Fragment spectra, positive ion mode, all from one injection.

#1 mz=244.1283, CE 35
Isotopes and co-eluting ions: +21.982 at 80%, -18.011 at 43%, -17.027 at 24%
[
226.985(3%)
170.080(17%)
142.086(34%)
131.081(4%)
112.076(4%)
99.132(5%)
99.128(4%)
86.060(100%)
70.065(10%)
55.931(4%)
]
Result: Assigned ions: 142.086 C7H12NO2+, 86.060 C4H8NO+. C10H18N3O4+; most likely C10H17N3O4 as [M+H]+. No structure assigned. Likely class: Carboxylic acids and derivatives. Estimated probability 0.83. Eluted at 4.9 min.

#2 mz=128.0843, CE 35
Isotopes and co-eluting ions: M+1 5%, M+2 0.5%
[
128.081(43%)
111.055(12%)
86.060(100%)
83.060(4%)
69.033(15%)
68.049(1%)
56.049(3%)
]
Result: Assigned ions: 111.055 C5H7N2O+, 86.060 C4H8NO+, 83.060 C4H7N2+, 69.033 C4H5O+. C5H10N3O+; most likely C5H9N3O as [M+H]+. No structure assigned. Estimated probability 0.90. Eluted at 4.8 min.
Chance of each structure for C5H11N3O2 [M+H-H2O]+: 4-guanidinobutanoic acid, NC(N)=NCCCC(=O)O, p=11%; other, p=89%

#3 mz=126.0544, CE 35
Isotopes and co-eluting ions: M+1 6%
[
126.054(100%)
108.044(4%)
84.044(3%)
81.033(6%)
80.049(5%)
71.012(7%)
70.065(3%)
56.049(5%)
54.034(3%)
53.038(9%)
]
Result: Main product ions: 71.012 C3H3O2+, 53.038 C4H5+. Composition C6H8NO2+; not identified further. Estimated probability 1.00. Eluted at 4.9 min.

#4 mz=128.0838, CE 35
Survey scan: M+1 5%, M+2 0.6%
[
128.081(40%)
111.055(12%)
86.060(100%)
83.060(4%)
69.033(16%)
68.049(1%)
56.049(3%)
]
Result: Main product ions: 86.060 C4H8NO+, 69.033 C4H5O+. C5H10N3O+; most likely C5H9N3O as [M+H]+. No structure assigned. Estimated probability 0.90. Eluted at 4.9 min.
Chance of each structure for C5H11N3O2 [M+H-H2O]+: 4-guanidinobutanoic acid, NC(N)=NCCCC(=O)O, p=11%; other, p=89%

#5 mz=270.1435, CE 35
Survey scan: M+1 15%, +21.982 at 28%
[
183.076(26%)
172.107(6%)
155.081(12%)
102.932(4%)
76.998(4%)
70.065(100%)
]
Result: Fragments: 183.076 C8H11N2O3+, 172.107 C7H14N3O2+, 155.081 C7H11N2O2+, 70.065 C4H8N+. C12H20N3O4+; most likely C12H19N3O4 as [M+H]+. No structure assigned. Likely class: Carboxylic acids and derivatives. Estimated probability 0.98. Eluted at 4.9 min.

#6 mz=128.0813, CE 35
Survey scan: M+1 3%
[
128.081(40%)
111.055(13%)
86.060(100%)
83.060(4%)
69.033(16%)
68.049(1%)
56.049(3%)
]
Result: Fragment formulas: 111.055 C5H7N2O+, 86.060 C4H8NO+, 69.033 C4H5O+. Composition C5H10N3O+; not identified further. Estimated probability 1.00. Eluted at 4.8 min.
Chance of each structure: 4-guanidinobutanoic acid, NC(N)=NCCCC(=O)O as [M+H-H2O]+, p=7%; NC1=NCCCC(=O)N1 as [M+H]+ (in silico), p=4%; other, p=89%

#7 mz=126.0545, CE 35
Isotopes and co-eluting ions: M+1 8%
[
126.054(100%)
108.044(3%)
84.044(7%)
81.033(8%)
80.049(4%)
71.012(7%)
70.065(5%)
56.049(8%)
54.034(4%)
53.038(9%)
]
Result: Main product ions: 81.033 C5H5O+, 56.049 C3H6N+, 53.038 C4H5+. Composition C6H8NO2+; not identified further. Estimated probability 1.00. Eluted at 4.8 min.

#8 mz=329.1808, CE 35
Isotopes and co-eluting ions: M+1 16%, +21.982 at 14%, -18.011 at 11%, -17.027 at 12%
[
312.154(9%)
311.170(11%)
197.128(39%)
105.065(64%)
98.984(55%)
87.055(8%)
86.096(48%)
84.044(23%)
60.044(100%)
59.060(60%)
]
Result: Main product ions: 105.065 C3H9N2O2+, 60.044 C2H6NO+. C14H25N4O5+; most likely C14H24N4O5 as [M+H]+. No structure assigned. Estimated probability 0.96. Eluted at 4.8 min.
Chance of each structure for C14H24N4O5 [M+H]+: CC(C)CC(NC(=O)C1CCC(=O)N1)C(=O)NC(CO)C(N)=O (in silico), p=15%; other, p=85%

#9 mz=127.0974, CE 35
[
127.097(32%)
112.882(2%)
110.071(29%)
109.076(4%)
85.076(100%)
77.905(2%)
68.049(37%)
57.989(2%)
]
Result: C5H11N4+; most likely C5H10N4 as [M+H]+. No structure assigned. Likely class: Organonitrogen compounds. Estimated probability 0.87. Eluted at 4.8 min.
Chance of each structure for C5H10N4 [M+H]+: 2-(3-cyanopropyl)guanidine, N#CCCCN=C(N)N, p=49%; 5,6-dihydro-1H-pyridazine-2-carboximidamide, N=C(N)N1C=CCCN1, p=4%; other, p=47%

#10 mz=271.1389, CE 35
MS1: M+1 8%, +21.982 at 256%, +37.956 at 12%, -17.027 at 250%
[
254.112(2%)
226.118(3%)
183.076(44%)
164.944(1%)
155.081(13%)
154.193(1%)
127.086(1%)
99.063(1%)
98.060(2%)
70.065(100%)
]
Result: Assigned ions: 183.076 C8H11N2O3+, 155.081 C7H11N2O2+, 70.065 C4H8N+. C11H19N4O4+; most likely C11H18N4O4 as [M+H]+. No structure assigned. Likely class: Carboxylic acids and derivatives. Estimated probability 0.97. Eluted at 4.8 min.
Chance of each structure for C11H18N4O4 [M+H]+: CC(NC(=O)C1CCCN1C(=O)CNC=O)C(N)=O (in silico), p=11%; CC(NC(=O)CNC(=O)C1CCCN1C=O)C(N)=O (in silico), p=8%; other, p=81%

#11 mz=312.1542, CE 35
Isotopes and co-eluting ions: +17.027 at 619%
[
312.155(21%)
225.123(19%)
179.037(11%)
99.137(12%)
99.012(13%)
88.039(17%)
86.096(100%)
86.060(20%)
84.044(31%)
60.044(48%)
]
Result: Peaks explained: 225.123 C11H17N2O3+, 88.039 C3H6NO2+, 86.096 C5H12N+, 86.060 C4H8NO+, 84.044 C4H6NO+, 60.044 C2H6NO+. Composition C14H22N3O5+; not identified further. Estimated probability 1.00. Eluted at 4.9 min.

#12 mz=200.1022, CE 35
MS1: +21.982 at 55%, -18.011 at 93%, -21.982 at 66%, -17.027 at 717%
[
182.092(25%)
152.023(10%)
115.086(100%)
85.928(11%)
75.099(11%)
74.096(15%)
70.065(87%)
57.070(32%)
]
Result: Fragment formulas: 182.092 C8H12N3O2+, 115.086 C5H11N2O+, 74.096 C4H12N+, 70.065 C4H8N+, 57.070 C4H9+. Composition C8H14N3O3+; not identified further. Likely class: Carboxylic acids and derivatives. Estimated probability 0.97. Eluted at 4.8 min.
Chance of each structure: 1-(2-formamidoacetyl)pyrrolidine-2-carboxamide, NC(=O)C1CCCN1C(=O)CNC=O as [M+H]+, p=21%; Acetylcitrulline, CC(=O)NC(CCCNC(N)=O)C(=O)O as [M+H-H2O]+, p=3%; O=CNCC(=O)NC1CCCNC1=O as [M+H]+ (in silico), p=3%; other, p=73%

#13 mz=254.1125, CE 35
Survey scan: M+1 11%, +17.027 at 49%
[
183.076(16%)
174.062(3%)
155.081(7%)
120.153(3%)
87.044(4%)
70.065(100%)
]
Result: Fragment formulas: 183.076 C8H11N2O3+, 70.065 C4H8N+. Composition C11H16N3O4+; not identified further. Likely class: Carboxylic acids and derivatives. Estimated probability 0.99. Eluted at 4.9 min.

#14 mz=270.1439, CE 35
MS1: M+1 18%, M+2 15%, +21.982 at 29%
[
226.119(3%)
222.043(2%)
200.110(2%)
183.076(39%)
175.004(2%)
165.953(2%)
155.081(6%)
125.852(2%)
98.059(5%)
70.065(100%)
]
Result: Main product ions: 183.076 C8H11N2O3+, 155.081 C7H11N2O2+, 98.059 C5H8NO+, 70.065 C4H8N+. C12H20N3O4+; most likely C12H19N3O4 as [M+H]+. No structure assigned. Likely class: Carboxylic acids and derivatives. Estimated probability 0.97. Eluted at 4.9 min.

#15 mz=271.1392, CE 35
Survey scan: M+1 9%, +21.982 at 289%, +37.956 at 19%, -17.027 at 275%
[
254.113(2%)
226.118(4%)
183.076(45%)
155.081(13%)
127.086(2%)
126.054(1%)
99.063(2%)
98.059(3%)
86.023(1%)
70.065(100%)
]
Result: Peaks explained: 183.076 C8H11N2O3+, 155.081 C7H11N2O2+, 70.065 C4H8N+. C11H19N4O4+; most likely C11H18N4O4 as [M+H]+. No structure assigned. Likely class: Carboxylic acids and derivatives. Estimated probability 0.97. Eluted at 4.8 min.
Chance of each structure for C11H18N4O4 [M+H]+: CC(NC(=O)C1CCCN1C(=O)CNC=O)C(N)=O (in silico), p=11%; CC(NC(=O)CNC(=O)C1CCCN1C=O)C(N)=O (in silico), p=8%; other, p=81%

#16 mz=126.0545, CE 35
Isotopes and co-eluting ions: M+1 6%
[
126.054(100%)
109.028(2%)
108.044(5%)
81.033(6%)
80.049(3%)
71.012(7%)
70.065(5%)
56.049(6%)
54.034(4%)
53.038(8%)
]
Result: Main product ions: 71.012 C3H3O2+, 56.049 C3H6N+, 53.038 C4H5+. Composition C6H8NO2+; not identified further. Estimated probability 1.00. Eluted at 4.8 min.

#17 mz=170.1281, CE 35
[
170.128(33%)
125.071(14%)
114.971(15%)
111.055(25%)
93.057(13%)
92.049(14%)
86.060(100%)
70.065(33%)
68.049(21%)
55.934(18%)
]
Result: Fragment formulas: 125.071 C6H9N2O+, 111.055 C5H7N2O+, 92.049 C6H6N+, 86.060 C4H8NO+, 70.065 C4H8N+, 68.049 C4H6N+. Composition C8H16N3O+; not identified further. Estimated probability 0.93. Eluted at 4.8 min.

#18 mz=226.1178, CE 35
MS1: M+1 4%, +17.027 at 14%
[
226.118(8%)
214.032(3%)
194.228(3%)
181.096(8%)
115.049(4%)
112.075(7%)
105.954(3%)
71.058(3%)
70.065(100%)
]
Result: Main product ions: 181.096 C9H13N2O2+, 70.065 C4H8N+. Ion formula probably C10H16N3O3+. Estimated probability 0.82. Eluted at 4.8 min.

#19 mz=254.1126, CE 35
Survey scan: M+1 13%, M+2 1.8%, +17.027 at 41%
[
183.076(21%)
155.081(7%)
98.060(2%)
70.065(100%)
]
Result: Fragments: 183.076 C8H11N2O3+, 155.081 C7H11N2O2+, 70.065 C4H8N+. Composition C11H16N3O4+; not identified further. Likely class: Carboxylic acids and derivatives. Estimated probability 0.99. Eluted at 4.8 min.

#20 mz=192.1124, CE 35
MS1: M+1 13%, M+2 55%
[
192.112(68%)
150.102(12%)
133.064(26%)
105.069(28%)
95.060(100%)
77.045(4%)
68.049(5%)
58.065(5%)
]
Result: Fragment formulas: 133.064 C9H9O+, 105.069 C8H9+, 95.060 C5H7N2+. C10H14N3O+; most likely C10H13N3O as [M+H]+. No structure assigned. Estimated probability 0.76. Eluted at 4.9 min.
Chance of each structure for C10H13N3O [M+H]+: N-[2-(1H-imidazol-5-yl)ethyl]pent-4-ynamide, C#CCCC(=O)NCCc1cnc[nH]1, p=34%; 3-[2-(1H-imidazol-5-yl)ethylamino]cyclopent-2-en-1-one, O=C1C=C(NCCc2cnc[nH]2)CC1, p=8%; other, p=58%

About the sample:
Source: Homo sapiens
Mass spectrometer: Obitrap ID-X Tribrid
Run details: method: HILIC, positive ESI, metabolomics; clinical group: deceased body donor; time: 2-10 days (fresh, pre-placement); material: tibial bone; decomposition stage: Fresh
Project: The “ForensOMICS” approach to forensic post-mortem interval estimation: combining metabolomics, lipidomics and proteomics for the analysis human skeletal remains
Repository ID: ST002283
